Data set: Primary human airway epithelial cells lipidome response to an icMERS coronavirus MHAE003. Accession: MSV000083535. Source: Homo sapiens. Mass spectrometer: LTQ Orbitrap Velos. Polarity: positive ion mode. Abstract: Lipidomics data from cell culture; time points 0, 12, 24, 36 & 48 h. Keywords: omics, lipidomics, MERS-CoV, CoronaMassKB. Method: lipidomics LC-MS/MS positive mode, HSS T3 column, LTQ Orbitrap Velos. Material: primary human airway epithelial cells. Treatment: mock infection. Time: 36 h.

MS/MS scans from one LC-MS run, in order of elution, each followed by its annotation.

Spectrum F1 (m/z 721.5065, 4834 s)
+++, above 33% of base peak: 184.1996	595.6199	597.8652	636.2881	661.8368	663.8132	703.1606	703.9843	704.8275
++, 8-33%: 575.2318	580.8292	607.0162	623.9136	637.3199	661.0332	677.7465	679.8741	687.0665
No annotation.

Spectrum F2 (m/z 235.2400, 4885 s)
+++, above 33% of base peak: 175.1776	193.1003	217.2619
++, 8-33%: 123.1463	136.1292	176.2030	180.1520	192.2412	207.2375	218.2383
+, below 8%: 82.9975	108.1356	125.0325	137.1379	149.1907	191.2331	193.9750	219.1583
Unassigned.

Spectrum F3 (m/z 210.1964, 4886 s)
+++, above 33% of base peak: 138.1276 [C9H16N+ loss of C3H8N2]	153.1386 [C9H17N2+ loss of C3H7N]
++, 8-33%: 98.0965 [C6H12N+ loss of C6H12N2]	113.1074 [C6H13N2+ loss of C6H11N]	210.1957 [C12H24N3+ precursor]
+, below 8%: 96.0806 [C6H10N+ loss of C6H14N2]	150.0915	150.1273 [C10H16N+ loss of C2H8N2]	164.1069	168.1390	192.1386	193.1697 [C12H21N2+ loss of NH3]
Ion C12H24N3+, likely [M+H]+ of C12H23N3; structure open. Confidence 0.85.

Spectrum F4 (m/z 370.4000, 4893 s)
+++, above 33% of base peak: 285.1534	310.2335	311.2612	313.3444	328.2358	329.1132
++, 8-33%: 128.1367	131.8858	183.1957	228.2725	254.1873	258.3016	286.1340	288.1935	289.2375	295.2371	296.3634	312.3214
No annotation.

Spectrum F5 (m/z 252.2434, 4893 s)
+++, above 33% of base peak: 140.1433 [C9H18N+ loss of C6H12N2]	153.1386 [C9H17N2+ loss of C6H13N]
++, 8-33%: 180.1746 [C12H22N+ loss of C3H8N2]	195.1854 [C12H23N2+ loss of C3H7N]	252.2436 [C15H30N3+ precursor]
+, below 8%: 98.0965	113.1073	138.1277 [C9H16N+ loss of C6H14N2]	155.1542 [C9H19N2+ loss of C6H11N]
Ion C15H30N3+, likely [M+H]+ of C15H29N3; structure open. Confidence 0.98.

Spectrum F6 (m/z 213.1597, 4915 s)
+++, above 33% of base peak: 98.0964 [C6H12N+ loss of C5H9NO2]	112.1121 [C7H14N+ loss of C4H7NO2]	153.1385 [C9H17N2+ loss of C2H4O2]	213.1593 [C11H21N2O2+ precursor]
++, 8-33%: 138.1275 [C9H16N+ loss of C2H5NO2]
+, below 8%: 96.0808 [C6H10N+ loss of C5H11NO2]	99.0803	100.1121	101.0960	113.1073 [C6H13N2+ loss of C5H8O2]	114.0912	154.1226	155.1544
Ion C11H21N2O2+, likely [M+H]+ of C11H20N2O2; structure open. Confidence 0.90.

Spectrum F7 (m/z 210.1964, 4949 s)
+++, above 33% of base peak: 138.1276 [C9H16N+ loss of C3H8N2]	153.1385 [C9H17N2+ loss of C3H7N]
++, 8-33%: 98.0964 [C6H12N+ loss of C6H12N2]	113.1074 [C6H13N2+ loss of C6H11N]	193.1698 [C12H21N2+ loss of NH3]	210.1958 [C12H24N3+ precursor]
+, below 8%: 96.0810	148.1121	150.0913	150.1276 [C10H16N+ loss of C2H8N2]	168.1379
Ion C12H24N3+, likely [M+H]+ of C12H23N3; structure open. Confidence 0.85.

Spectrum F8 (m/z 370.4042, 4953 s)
+++, above 33% of base peak: 370.4037 [C24H52NO+ precursor]
++, 8-33%: 352.3932 [C24H50N+ loss of H2O]
+, below 8%: 227.0422	328.0801
The ion is C24H52NO+. Confidence 0.98.

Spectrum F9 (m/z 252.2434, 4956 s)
+++, above 33% of base peak: 140.1433 [C9H18N+ loss of C6H12N2]	153.1385 [C9H17N2+ loss of C6H13N]
++, 8-33%: 180.1746 [C12H22N+ loss of C3H8N2]	195.1854 [C12H23N2+ loss of C3H7N]	252.2437 [C15H30N3+ precursor]
+, below 8%: 98.0965 [C6H12N+ loss of C9H18N2]	113.1073	138.1277 [C9H16N+ loss of C6H14N2]	155.1542 [C9H19N2+ loss of C6H11N]
Ion C15H30N3+, likely [M+H]+ of C15H29N3; structure open. Confidence 0.98.

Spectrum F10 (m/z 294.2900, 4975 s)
+++, above 33% of base peak: 140.1434 [C9H18N+ loss of C9H18N2]	182.1903 [C12H24N+ loss of C6H12N2]	195.1855 [C12H23N2+ loss of C6H13N]	294.2914 [C18H36N3+ precursor]
++, 8-33%: 180.1746 [C12H22N+ loss of C6H14N2]	237.2322 [C15H29N2+ loss of C3H7N]
+, below 8%: 98.0966	99.0916	100.1121 [C6H14N+ loss of C12H22N2]	138.1280	141.1390	153.1393	155.1544	165.1465	167.1303	197.2011 [C12H25N2+ loss of C6H11N]	277.2656
Ion C18H36N3+, likely [M+H]+ of C18H35N3; structure open. Confidence 0.87.

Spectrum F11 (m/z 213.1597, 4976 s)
+++, above 33% of base peak: 98.0964 [C6H12N+ loss of C5H9NO2]	112.1120 [C7H14N+ loss of C4H7NO2]	153.1385 [C9H17N2+ loss of C2H4O2]	213.1593 [C11H21N2O2+ precursor]
++, 8-33%: 138.1276 [C9H16N+ loss of C2H5NO2]
+, below 8%: 96.0808 [C6H10N+ loss of C5H11NO2]	99.0804	100.1121	113.1073 [C6H13N2+ loss of C5H8O2]	114.0913	154.1226	155.1539
Ion C11H21N2O2+, likely [M+H]+ of C11H20N2O2; structure open. Confidence 0.90.

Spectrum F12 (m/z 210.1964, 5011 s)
+++, above 33% of base peak: 138.1275 [C9H16N+ loss of C3H8N2]	153.1384 [C9H17N2+ loss of C3H7N]
++, 8-33%: 98.0964 [C6H12N+ loss of C6H12N2]	113.1073 [C6H13N2+ loss of C6H11N]	193.1698 [C12H21N2+ loss of NH3]	210.1948 [C12H24N3+ precursor]
+, below 8%: 96.0807 [C6H10N+ loss of C6H14N2]	148.1120	150.0912	150.1276 [C10H16N+ loss of C2H8N2]	168.1382	192.1382
Ion C12H24N3+, likely [M+H]+ of C12H23N3; structure open. Confidence 0.85.

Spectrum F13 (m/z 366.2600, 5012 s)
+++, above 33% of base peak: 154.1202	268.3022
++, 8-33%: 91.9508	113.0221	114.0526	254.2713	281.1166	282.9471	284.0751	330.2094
No annotation.

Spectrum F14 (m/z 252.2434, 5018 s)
+++, above 33% of base peak: 140.1433 [C9H18N+ loss of C6H12N2]	153.1386 [C9H17N2+ loss of C6H13N]
++, 8-33%: 180.1746 [C12H22N+ loss of C3H8N2]	195.1854 [C12H23N2+ loss of C3H7N]	252.2436 [C15H30N3+ precursor]
+, below 8%: 98.0965 [C6H12N+ loss of C9H18N2]	113.1073	138.1277 [C9H16N+ loss of C6H14N2]	155.1542 [C9H19N2+ loss of C6H11N]
Ion C15H30N3+, likely [M+H]+ of C15H29N3; structure open. Confidence 0.98.

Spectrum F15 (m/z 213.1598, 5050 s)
+++, above 33% of base peak: 98.0964 [C6H12N+ loss of C5H9NO2]	112.1120 [C7H14N+ loss of C4H7NO2]	153.1385 [C9H17N2+ loss of C2H4O2]	213.1593 [C11H21N2O2+ precursor]
++, 8-33%: 138.1275 [C9H16N+ loss of C2H5NO2]
+, below 8%: 96.0808 [C6H10N+ loss of C5H11NO2]	99.0805	100.1122	101.0961	113.1073 [C6H13N2+ loss of C5H8O2]	114.0913	154.1225	155.1541
Ion C11H21N2O2+, likely [M+H]+ of C11H20N2O2; structure open. Confidence 0.90.

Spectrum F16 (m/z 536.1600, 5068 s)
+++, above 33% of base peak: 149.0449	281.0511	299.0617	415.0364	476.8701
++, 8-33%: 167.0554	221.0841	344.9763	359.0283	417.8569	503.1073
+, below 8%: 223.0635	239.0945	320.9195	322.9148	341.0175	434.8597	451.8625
Not annotated.

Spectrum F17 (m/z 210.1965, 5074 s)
+++, above 33% of base peak: 138.1275 [C9H16N+ loss of C3H8N2]	153.1384 [C9H17N2+ loss of C3H7N]
++, 8-33%: 98.0964 [C6H12N+ loss of C6H12N2]	113.1072 [C6H13N2+ loss of C6H11N]	193.1696 [C12H21N2+ loss of NH3]	210.1953 [C12H24N3+ precursor]
+, below 8%: 96.0808	148.1118	150.0909	150.1277 [C10H16N+ loss of C2H8N2]	164.1072	168.1375	192.1378
Ion C12H24N3+, likely [M+H]+ of C12H23N3; structure open. Confidence 0.85.

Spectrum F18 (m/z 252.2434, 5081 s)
+++, above 33% of base peak: 140.1432 [C9H18N+ loss of C6H12N2]	153.1385 [C9H17N2+ loss of C6H13N]
++, 8-33%: 180.1745 [C12H22N+ loss of C3H8N2]	195.1853 [C12H23N2+ loss of C3H7N]	252.2433 [C15H30N3+ precursor]
+, below 8%: 98.0964 [C6H12N+ loss of C9H18N2]	113.1073	138.1276 [C9H16N+ loss of C6H14N2]	155.1540 [C9H19N2+ loss of C6H11N]
Ion C15H30N3+, likely [M+H]+ of C15H29N3; structure open. Confidence 0.98.

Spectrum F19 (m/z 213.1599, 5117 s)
+++, above 33% of base peak: 98.0964 [C6H12N+ loss of C5H9NO2]	112.1120 [C7H14N+ loss of C4H7NO2]	153.1385 [C9H17N2+ loss of C2H4O2]	213.1593 [C11H21N2O2+ precursor]
++, 8-33%: 96.0808 [C6H10N+ loss of C5H11NO2]	138.1275 [C9H16N+ loss of C2H5NO2]
+, below 8%: 100.1119	101.0962	113.1072 [C6H13N2+ loss of C5H8O2]	114.0912	154.1223	155.1541
Ion C11H21N2O2+, likely [M+H]+ of C11H20N2O2; structure open. Confidence 0.90.

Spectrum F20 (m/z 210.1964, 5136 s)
+++, above 33% of base peak: 138.1275 [C9H16N+ loss of C3H8N2]	153.1385 [C9H17N2+ loss of C3H7N]
++, 8-33%: 98.0964 [C6H12N+ loss of C6H12N2]	113.1073 [C6H13N2+ loss of C6H11N]	193.1699 [C12H21N2+ loss of NH3]	210.1958 [C12H24N3+ precursor]
+, below 8%: 96.0808	136.1122	148.1116	149.1199	150.0912	150.1275 [C10H16N+ loss of C2H8N2]	151.1220	168.1382	192.1371
Ion C12H24N3+, likely [M+H]+ of C12H23N3; structure open. Confidence 0.85.

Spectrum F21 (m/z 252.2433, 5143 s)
+++, above 33% of base peak: 140.1432 [C9H18N+ loss of C6H12N2]	153.1384 [C9H17N2+ loss of C6H13N]
++, 8-33%: 180.1744 [C12H22N+ loss of C3H8N2]	195.1853 [C12H23N2+ loss of C3H7N]	252.2434 [C15H30N3+ precursor]
+, below 8%: 98.0964 [C6H12N+ loss of C9H18N2]	113.1072	138.1275 [C9H16N+ loss of C6H14N2]	155.1540 [C9H19N2+ loss of C6H11N]
Ion C15H30N3+, likely [M+H]+ of C15H29N3; structure open. Confidence 0.98.

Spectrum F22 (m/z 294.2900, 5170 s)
+++, above 33% of base peak: 140.1432 [C9H18N+ loss of C9H18N2]	195.1853 [C12H23N2+ loss of C6H13N]	294.2908 [C18H36N3+ precursor]
++, 8-33%: 180.1745 [C12H22N+ loss of C6H14N2]	182.1901 [C12H24N+ loss of C6H12N2]	237.2320 [C15H29N2+ loss of C3H7N]
+, below 8%: 98.0961	99.0917	100.1122	124.1115	139.1307	141.1391	164.1429	167.1296	197.2011 [C12H25N2+ loss of C6H11N]	234.1850
Ion C18H36N3+, likely [M+H]+ of C18H35N3; structure open. Confidence 0.87.

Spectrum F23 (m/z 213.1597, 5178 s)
+++, above 33% of base peak: 98.0964 [C6H12N+ loss of C5H9NO2]	112.1120 [C7H14N+ loss of C4H7NO2]	153.1385 [C9H17N2+ loss of C2H4O2]	213.1592 [C11H21N2O2+ precursor]
++, 8-33%: 138.1275 [C9H16N+ loss of C2H5NO2]
+, below 8%: 96.0808 [C6H10N+ loss of C5H11NO2]	99.0803	100.1120	113.1072 [C6H13N2+ loss of C5H8O2]	114.0912	154.1230	155.1541	171.1491
Ion C11H21N2O2+, likely [M+H]+ of C11H20N2O2; structure open. Confidence 0.90.

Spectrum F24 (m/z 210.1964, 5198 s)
+++, above 33% of base peak: 138.1275 [C9H16N+ loss of C3H8N2]	153.1385 [C9H17N2+ loss of C3H7N]
++, 8-33%: 98.0964 [C6H12N+ loss of C6H12N2]	113.1072 [C6H13N2+ loss of C6H11N]	193.1697 [C12H21N2+ loss of NH3]	210.1959 [C12H24N3+ precursor]
+, below 8%: 96.0808	150.0911	150.1277 [C10H16N+ loss of C2H8N2]	164.1059	168.1382	192.1385
Ion C12H24N3+, likely [M+H]+ of C12H23N3; structure open. Confidence 0.85.

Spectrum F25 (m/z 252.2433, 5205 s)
+++, above 33% of base peak: 140.1433 [C9H18N+ loss of C6H12N2]	153.1385 [C9H17N2+ loss of C6H13N]
++, 8-33%: 180.1745 [C12H22N+ loss of C3H8N2]	195.1854 [C12H23N2+ loss of C3H7N]	252.2435 [C15H30N3+ precursor]
+, below 8%: 98.0964	113.1072	138.1276 [C9H16N+ loss of C6H14N2]	155.1542 [C9H19N2+ loss of C6H11N]
Ion C15H30N3+, likely [M+H]+ of C15H29N3; structure open. Confidence 0.98.

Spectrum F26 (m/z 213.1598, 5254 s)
+++, above 33% of base peak: 98.0964 [C6H12N+ loss of C5H9NO2]	112.1121 [C7H14N+ loss of C4H7NO2]	153.1385 [C9H17N2+ loss of C2H4O2]	213.1593 [C11H21N2O2+ precursor]
++, 8-33%: 138.1276 [C9H16N+ loss of C2H5NO2]
+, below 8%: 96.0808 [C6H10N+ loss of C5H11NO2]	99.0802	100.1121	101.0961	113.1073 [C6H13N2+ loss of C5H8O2]	114.0913	154.1225	155.1541	171.1492
Ion C11H21N2O2+, likely [M+H]+ of C11H20N2O2; structure open. Confidence 0.90.

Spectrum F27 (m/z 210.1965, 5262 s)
+++, above 33% of base peak: 138.1275 [C9H16N+ loss of C3H8N2]	153.1384 [C9H17N2+ loss of C3H7N]
++, 8-33%: 98.0964 [C6H12N+ loss of C6H12N2]	113.1071 [C6H13N2+ loss of C6H11N]	193.1695 [C12H21N2+ loss of NH3]	210.1955 [C12H24N3+ precursor]
+, below 8%: 96.0808 [C6H10N+ loss of C6H14N2]	148.1116	150.0912	150.1277 [C10H16N+ loss of C2H8N2]	168.1383	192.1380
Ion C12H24N3+, likely [M+H]+ of C12H23N3; structure open. Confidence 0.85.

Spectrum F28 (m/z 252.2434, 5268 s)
+++, above 33% of base peak: 140.1433 [C9H18N+ loss of C6H12N2]	153.1386 [C9H17N2+ loss of C6H13N]
++, 8-33%: 180.1745 [C12H22N+ loss of C3H8N2]	195.1853 [C12H23N2+ loss of C3H7N]	252.2436 [C15H30N3+ precursor]
+, below 8%: 98.0965 [C6H12N+ loss of C9H18N2]	113.1073	138.1276 [C9H16N+ loss of C6H14N2]	155.1542 [C9H19N2+ loss of C6H11N]
Ion C15H30N3+, likely [M+H]+ of C15H29N3; structure open. Confidence 0.98.

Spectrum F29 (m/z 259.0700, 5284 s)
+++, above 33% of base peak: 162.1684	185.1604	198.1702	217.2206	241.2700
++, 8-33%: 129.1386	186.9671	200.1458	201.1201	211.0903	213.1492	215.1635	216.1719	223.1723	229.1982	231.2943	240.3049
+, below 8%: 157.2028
Unassigned.
